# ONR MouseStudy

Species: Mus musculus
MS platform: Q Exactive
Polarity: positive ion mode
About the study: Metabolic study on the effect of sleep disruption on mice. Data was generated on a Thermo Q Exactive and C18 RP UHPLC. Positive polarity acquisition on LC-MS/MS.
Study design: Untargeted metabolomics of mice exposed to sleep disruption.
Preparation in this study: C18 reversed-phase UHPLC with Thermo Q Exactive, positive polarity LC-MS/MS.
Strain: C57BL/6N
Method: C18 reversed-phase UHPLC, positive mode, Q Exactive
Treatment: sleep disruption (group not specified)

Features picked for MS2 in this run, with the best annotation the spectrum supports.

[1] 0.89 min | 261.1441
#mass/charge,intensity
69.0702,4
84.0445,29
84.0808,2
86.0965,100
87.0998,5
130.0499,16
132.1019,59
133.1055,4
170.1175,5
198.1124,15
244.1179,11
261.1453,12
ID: Putatively gamma-Glutamylleucine (C11H20N2O5, [M+H]+): CC(C)CC(NC(=O)CCC(N)C(=O)O)C(=O)O Isomers are not excluded. Class: Carboxylic acids and derivatives.
Peaks:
- 84.0445 C4H6NO+ (loss of C7H15NO4)
- 86.0965 C5H12N+ (loss of C6H9NO5)
- 130.0499 C5H8NO3+ (loss of C6H13NO2)
- 132.1019 C6H14NO2+ (loss of C5H7NO3)
- 170.1175 C9H16NO2+ (loss of C2H5NO3)
- 198.1124 C10H16NO3+ (loss of CH5NO2)
- 244.1179 C11H18NO5+ (loss of NH3)
- 261.1453 precursor

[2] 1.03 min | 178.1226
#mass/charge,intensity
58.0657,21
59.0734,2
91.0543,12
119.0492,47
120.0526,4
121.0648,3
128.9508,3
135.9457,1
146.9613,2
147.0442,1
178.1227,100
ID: Ion formula C11H16NO+; adduct and structure open. Likely class: Benzene and substituted derivatives.
Peaks:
- 58.0657 C3H8N+ (loss of C8H8O)
- 91.0543 C7H7+ (loss of C4H9NO)
- 119.0492 C8H7O+ (loss of C3H9N)
- 121.0648 C8H9O+ (loss of C3H7N)
- 178.1227 precursor
Chance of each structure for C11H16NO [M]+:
- (3-formylphenyl)methyl-trimethylazanium, C[N+](C)(C)Cc1cccc(C=O)c1: 18%
- (2-formylphenyl)methyl-trimethylazanium, C[N+](C)(C)Cc1ccccc1C=O: 18%
- trimethyl(phenacyl)azanium, C[N+](C)(C)CC(=O)c1ccccc1: 16%
- (4-formylphenyl)methyl-trimethylazanium, C[N+](C)(C)Cc1ccc(C=O)cc1: 4%
- not listed: 44%

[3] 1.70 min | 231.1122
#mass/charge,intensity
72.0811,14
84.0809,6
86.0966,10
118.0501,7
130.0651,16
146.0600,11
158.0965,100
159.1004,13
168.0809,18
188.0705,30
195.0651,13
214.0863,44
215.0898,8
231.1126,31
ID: Tentative: Tetrahydroharman-3-carboxylic acid (C13H14N2O2, [M+H]+), CC1NC(C(=O)O)Cc2c1[nH]c1ccccc21, or a close isomer. Belongs to Harmala alkaloids.
Peaks:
- 130.0651 C9H8N+ (loss of C4H7NO2)
- 146.0600 C9H8NO+ (loss of C4H7NO)
- 158.0965 C11H12N+ (loss of C2H3NO2)
- 168.0809 C12H10N+ (loss of CH5NO2)
- 188.0705 C11H10NO2+ (loss of C2H5N)
- 214.0863 C13H12NO2+ (loss of NH3)
- 231.1126 precursor

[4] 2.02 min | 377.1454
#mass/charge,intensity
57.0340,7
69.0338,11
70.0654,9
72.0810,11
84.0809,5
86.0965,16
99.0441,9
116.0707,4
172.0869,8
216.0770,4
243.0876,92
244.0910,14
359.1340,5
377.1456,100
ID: Level 3: C17H20N4O6 | [M+H]+ | Riboflavin or isomer | O=c1[nH]c(=O)nc2n(CC(O)C(O)C(O)CO)c3cc(C)c(C)cc3nc1-2. Belongs to Organoheterocyclic compounds / Pteridines and derivatives.
Peaks:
- 57.0340 C3H5O+
- 69.0338 C4H5O+
- 99.0441 C5H7O2+
- 172.0869 C10H10N3+
- 216.0770 C11H10N3O2+ (loss of C6H11NO4)
- 359.1340 C17H19N4O5+ (loss of H2O)
- 377.1456 precursor

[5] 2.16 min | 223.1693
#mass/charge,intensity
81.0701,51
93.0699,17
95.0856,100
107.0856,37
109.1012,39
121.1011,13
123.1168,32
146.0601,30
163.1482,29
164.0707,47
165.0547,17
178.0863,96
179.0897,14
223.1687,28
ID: Ion formula C14H23O2+; adduct and structure open.
Peaks:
- 81.0701 C6H9+ (loss of C8H14O2)
- 93.0699 C7H9+ (loss of C7H14O2)
- 95.0856 C7H11+ (loss of C7H12O2)
- 107.0856 C8H11+ (loss of C6H12O2)
- 109.1012 C8H13+ (loss of C6H10O2)
- 121.1011 C9H13+ (loss of C5H10O2)
- 123.1168 C9H15+ (loss of C5H8O2)
- 163.1482 C12H19+ (loss of C2H4O2)
- 223.1687 precursor
Chance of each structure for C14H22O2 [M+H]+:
- 14-methyl-1-oxacyclotetradeca-3,5-dien-2-one, CC1CCCCCCCC=CC=CC(=O)O1: 5%
- 13-ethyl-1-oxacyclotrideca-6,9-dien-2-one, CCC1CCC=CCC=CCCCC(=O)O1: 4%
- not listed: 91%

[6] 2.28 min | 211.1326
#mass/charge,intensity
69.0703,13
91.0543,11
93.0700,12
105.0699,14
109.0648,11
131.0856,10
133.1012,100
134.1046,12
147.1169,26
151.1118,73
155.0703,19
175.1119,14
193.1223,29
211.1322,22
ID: Jasmonic acid, C12H18O3, [M+H]+, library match (level 2). SMILES CCC=CCC1C(=O)CCC1CC(=O)O A positional isomer or stereoisomer could give the same spectrum. Compound class: Lipids and lipid-like molecules > Fatty Acyls.
Peaks:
- 69.0703 C5H9+ (loss of C7H10O3)
- 91.0543 C7H7+ (loss of C5H12O3)
- 93.0700 C7H9+ (loss of C5H10O3)
- 105.0699 C8H9+ (loss of C4H10O3)
- 109.0648 C7H9O+ (loss of C5H10O2)
- 131.0856 C10H11+ (loss of C2H8O3)
- 133.1012 C10H13+ (loss of C2H6O3)
- 147.1169 C11H15+ (loss of CH2O2 + H2O)
- 151.1118 C10H15O+ (loss of C2H4O2)
- 155.0703 C8H11O3+ (loss of C4H8)
- 175.1119 C12H15O+ (loss of 2 H2O)
- 193.1223 C12H17O2+ (loss of H2O)
- 211.1322 precursor

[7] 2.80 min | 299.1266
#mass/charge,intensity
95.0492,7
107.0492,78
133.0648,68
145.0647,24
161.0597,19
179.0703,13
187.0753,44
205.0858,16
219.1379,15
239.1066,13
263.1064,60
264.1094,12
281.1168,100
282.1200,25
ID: Formula C18H18O4, ion [M+H]+. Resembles Enterolactone (O=C1OCC(Cc2cccc(O)c2)C1Cc1cccc(O)c1) but not peak for peak; possibly an isomer. Compound class: Lignans, neolignans and related compounds > Furanoid lignans.
Peaks:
- 107.0492 C7H7O+ (loss of C11H12O3)
- 133.0648 C9H9O+ (loss of C9H10O3)
- 145.0647 C10H9O+ (loss of C8H10O3)
- 161.0597 C10H9O2+ (loss of C8H10O2)
- 179.0703 C10H11O3+ (loss of C8H8O)
- 187.0753 C12H11O2+ (loss of C6H8O2)
- 205.0858 C12H13O3+ (loss of C6H6O)
- 239.1066 C16H15O2+ (loss of C2H4O2)
- 263.1064 C18H15O2+ (loss of 2 H2O)
- 281.1168 C18H17O3+ (loss of H2O)

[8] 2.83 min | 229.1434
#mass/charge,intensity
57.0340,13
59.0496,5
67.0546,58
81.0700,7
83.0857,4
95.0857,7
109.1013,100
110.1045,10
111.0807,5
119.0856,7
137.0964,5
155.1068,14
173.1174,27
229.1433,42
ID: Likely formula C12H20O4 ([M+H]+, ion C12H21O4+).
Peaks:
- 57.0340 C3H5O+ (loss of C9H16O3)
- 59.0496 C3H7O+ (loss of C9H14O3)
- 67.0546 C5H7+ (loss of C7H14O4)
- 81.0700 C6H9+ (loss of C6H12O4)
- 83.0857 C6H11+ (loss of C6H10O4)
- 95.0857 C7H11+ (loss of C5H10O4)
- 109.1013 C8H13+ (loss of C4H8O4)
- 111.0807 C7H11O+ (loss of C5H10O3)
- 119.0856 C9H11+ (loss of C3H10O4)
- 137.0964 C9H13O+ (loss of C3H8O3)
- 155.1068 C9H15O2+ (loss of C3H6O2)
- 173.1174 C9H17O3+ (loss of C3H4O)
- 229.1433 precursor

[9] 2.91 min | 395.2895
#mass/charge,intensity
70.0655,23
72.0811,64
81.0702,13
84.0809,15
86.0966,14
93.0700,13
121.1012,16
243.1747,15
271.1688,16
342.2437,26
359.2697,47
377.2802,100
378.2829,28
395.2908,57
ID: Likely formula C22H38N2O4 ([M+H]+, ion C22H39N2O4+).
Peaks:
- 70.0655 C4H8N+
- 72.0811 C4H10N+
- 81.0702 C6H9+
- 84.0809 C5H10N+
- 86.0966 C5H12N+
- 93.0700 C7H9+
- 121.1012 C9H13+
- 342.2437 C22H32NO2+ (loss of 2 H2O + NH3)
- 359.2697 C22H35N2O2+ (loss of 2 H2O)
- 377.2802 C22H37N2O3+ (loss of H2O)
- 395.2908 precursor

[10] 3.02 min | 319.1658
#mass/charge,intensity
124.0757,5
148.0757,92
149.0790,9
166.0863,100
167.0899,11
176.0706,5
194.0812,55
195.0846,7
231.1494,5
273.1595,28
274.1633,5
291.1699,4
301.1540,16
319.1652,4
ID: Likely formula C17H22N2O4 ([M+H]+, ion C17H23N2O4+).
Peaks:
- 124.0757 C7H10NO+ (loss of C10H13NO3)
- 148.0757 C9H10NO+ (loss of C8H13NO3)
- 166.0863 C9H12NO2+ (loss of C8H11NO2)
- 176.0706 C10H10NO2+ (loss of C7H13NO2)
- 194.0812 C10H12NO3+ (loss of C7H11NO)
- 231.1494 C14H19N2O+ (loss of C3H4O3)
- 273.1595 C16H21N2O2+ (loss of CH2O2)
- 301.1540 C17H21N2O3+ (loss of H2O)
- 319.1652 precursor

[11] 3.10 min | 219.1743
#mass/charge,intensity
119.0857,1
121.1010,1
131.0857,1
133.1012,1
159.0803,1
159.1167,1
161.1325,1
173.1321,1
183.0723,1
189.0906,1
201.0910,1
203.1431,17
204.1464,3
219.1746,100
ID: Likely formula C15H22O ([M+H]+, ion C15H23O+).
Peaks:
- 119.0857 C9H11+ (loss of C6H12O)
- 121.1010 C9H13+ (loss of C6H10O)
- 131.0857 C10H11+ (loss of C5H12O)
- 133.1012 C10H13+ (loss of C5H10O)
- 161.1325 C12H17+ (loss of C3H6O)
- 203.1431 C14H19O+ (loss of CH4)
- 219.1746 precursor
Chance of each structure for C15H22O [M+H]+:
- 3,5-Di-tert-butylbenzaldehyde, CC(C)(C)c1cc(C=O)cc(C(C)(C)C)c1: 27%
- not listed: 73%

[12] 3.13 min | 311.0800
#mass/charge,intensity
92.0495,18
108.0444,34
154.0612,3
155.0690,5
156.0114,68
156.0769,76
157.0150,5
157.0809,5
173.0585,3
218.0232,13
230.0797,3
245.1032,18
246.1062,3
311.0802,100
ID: C12H14N4O4S, seen as [M+H]+. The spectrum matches Sulfadimethoxine, COc1cc(NS(=O)(=O)c2ccc(N)cc2)nc(OC)n1 (MSI level 2). Could also be Sulfadoxine (COc1ncnc(NS(=O)(=O)c2ccc(N)cc2)c1OC). Compound class: Benzenoids > Benzene and substituted derivatives.
Peaks:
- 92.0495 C6H6N+
- 108.0444 C6H6NO+
- 154.0612 C6H8N3O2+ (loss of C6H7NO2S)
- 156.0114 C6H6NO2S+ (loss of C6H9N3O2)
- 156.0769 C6H10N3O2+ (loss of C6H5NO2S)
- 218.0232 C6H8N3O4S+ (loss of C6H7N)
- 245.1032 C12H13N4O2+ (loss of H2O2S)
- 311.0802 precursor

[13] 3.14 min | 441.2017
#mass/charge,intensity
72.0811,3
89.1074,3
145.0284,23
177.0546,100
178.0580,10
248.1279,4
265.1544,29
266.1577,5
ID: [M+H]+, C24H28N2O6, COc1cc(C=CC(=O)NCCCCNC(=O)C=Cc2ccc(O)c(OC)c2)ccc1O, Diferuloyl putrescine [level 2] Regioisomers cannot be ruled out by MS2. Compound class: Benzenoids > Phenols.
Peaks:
- 145.0284 C9H5O2+
- 177.0546 C10H9O3+ feruloyl acylium
- 248.1279 C14H18NO3+ (loss of C10H11NO3)
- 265.1544 C14H21N2O3+ (loss of C10H8O3)

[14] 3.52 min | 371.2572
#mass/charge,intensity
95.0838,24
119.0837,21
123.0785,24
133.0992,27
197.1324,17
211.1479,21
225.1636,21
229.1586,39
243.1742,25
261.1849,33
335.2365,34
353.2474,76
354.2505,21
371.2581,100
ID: Ion formula C24H35O3+; adduct and structure open. Likely class: Steroids and steroid derivatives.
Peaks:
- 197.1324 C15H17+ (loss of C9H18O3)
- 211.1479 C16H19+ (loss of C8H16O3)
- 225.1636 C17H21+ (loss of C7H14O3)
- 229.1586 C16H21O+ (loss of C8H14O2)
- 243.1742 C17H23O+ (loss of C7H12O2)
- 261.1849 C17H25O2+ (loss of C7H10O)
- 335.2365 C24H31O+ (loss of 2 H2O)
- 353.2474 C24H33O2+ (loss of H2O)
- 371.2581 precursor

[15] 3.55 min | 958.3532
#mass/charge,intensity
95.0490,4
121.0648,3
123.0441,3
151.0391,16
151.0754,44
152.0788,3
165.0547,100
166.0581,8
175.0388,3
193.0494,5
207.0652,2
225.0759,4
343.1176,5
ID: Unknown.

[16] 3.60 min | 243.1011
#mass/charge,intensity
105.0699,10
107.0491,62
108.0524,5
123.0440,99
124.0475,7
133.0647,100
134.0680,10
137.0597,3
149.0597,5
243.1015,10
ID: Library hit: Equol; C15H14O3; [M+H]+; Oc1ccc(C2COc3cc(O)ccc3C2)cc1. No standard was run, so an isomer is possible. (Isoflavonoids).
Peaks:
- 105.0699 C8H9+ (loss of C7H6O3)
- 107.0491 C7H7O+ hydroxybenzyl
- 123.0440 C7H7O2+ (loss of C8H8O)
- 133.0647 C9H9O+ (loss of C6H6O2)
- 137.0597 C8H9O2+ (loss of C7H6O)
- 149.0597 C9H9O2+ (loss of C6H6O)
- 243.1015 precursor

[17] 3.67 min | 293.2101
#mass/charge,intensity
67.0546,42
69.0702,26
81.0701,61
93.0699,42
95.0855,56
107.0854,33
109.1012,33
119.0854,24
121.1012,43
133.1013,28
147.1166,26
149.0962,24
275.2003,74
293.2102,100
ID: Ion formula C18H29O3+; adduct and structure open. Likely class: Fatty Acyls.
Peaks:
- 67.0546 C5H7+
- 69.0702 C5H9+
- 81.0701 C6H9+
- 93.0699 C7H9+
- 95.0855 C7H11+ (loss of C11H18O3)
- 107.0854 C8H11+ (loss of C10H18O3)
- 109.1012 C8H13+ (loss of C10H16O3)
- 119.0854 C9H11+ (loss of C9H18O3)
- 121.1012 C9H13+ (loss of C9H16O3)
- 133.1013 C10H13+ (loss of C8H16O3)
- 147.1166 C11H15+ (loss of C7H14O3)
- 149.0962 C10H13O+ (loss of C8H16O2)
- 275.2003 C18H27O2+ (loss of H2O)
- 293.2102 precursor

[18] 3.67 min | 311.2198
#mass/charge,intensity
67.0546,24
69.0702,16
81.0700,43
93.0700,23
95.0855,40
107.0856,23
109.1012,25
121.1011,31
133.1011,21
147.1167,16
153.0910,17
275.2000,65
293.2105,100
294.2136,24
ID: Ion formula C18H31O4+; adduct and structure open.
Peaks:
- 67.0546 C5H7+
- 69.0702 C5H9+
- 81.0700 C6H9+
- 93.0700 C7H9+
- 95.0855 C7H11+
- 107.0856 C8H11+
- 109.1012 C8H13+
- 121.1011 C9H13+ (loss of C9H18O4)
- 133.1011 C10H13+ (loss of C8H18O4)
- 147.1167 C11H15+ (loss of C7H16O4)
- 153.0910 C9H13O2+ (loss of C9H18O2)
- 275.2000 C18H27O2+ (loss of 2 H2O)
- 293.2105 C18H29O3+ (loss of H2O)

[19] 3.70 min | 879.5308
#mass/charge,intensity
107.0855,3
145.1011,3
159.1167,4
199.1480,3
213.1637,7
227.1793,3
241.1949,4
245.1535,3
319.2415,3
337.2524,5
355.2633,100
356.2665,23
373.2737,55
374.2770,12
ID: No annotation.

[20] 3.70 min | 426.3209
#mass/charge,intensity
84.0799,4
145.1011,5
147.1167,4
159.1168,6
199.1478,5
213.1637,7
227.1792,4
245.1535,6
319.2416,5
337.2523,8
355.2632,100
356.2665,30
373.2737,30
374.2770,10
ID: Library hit: cholic acid; C24H40O5; [M+NH4]+; CC(CCC(=O)O)C1CCC2C3C(O)CC4CC(O)CCC4(C)C3CC(O)C12C. No standard was run, so an isomer is possible. Belongs to Steroids and steroid derivatives.
Peaks:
- 145.1011 C11H13+
- 147.1167 C11H15+
- 159.1168 C12H15+
- 199.1478 C15H19+
- 213.1637 C16H21+
- 227.1792 C17H23+ (loss of C7H21NO5)
- 337.2523 C24H33O+ (loss of H11NO4)
- 355.2632 C24H35O2+ (loss of H9NO3)
- 373.2737 C24H37O3+ (loss of 2 H2O + NH3)
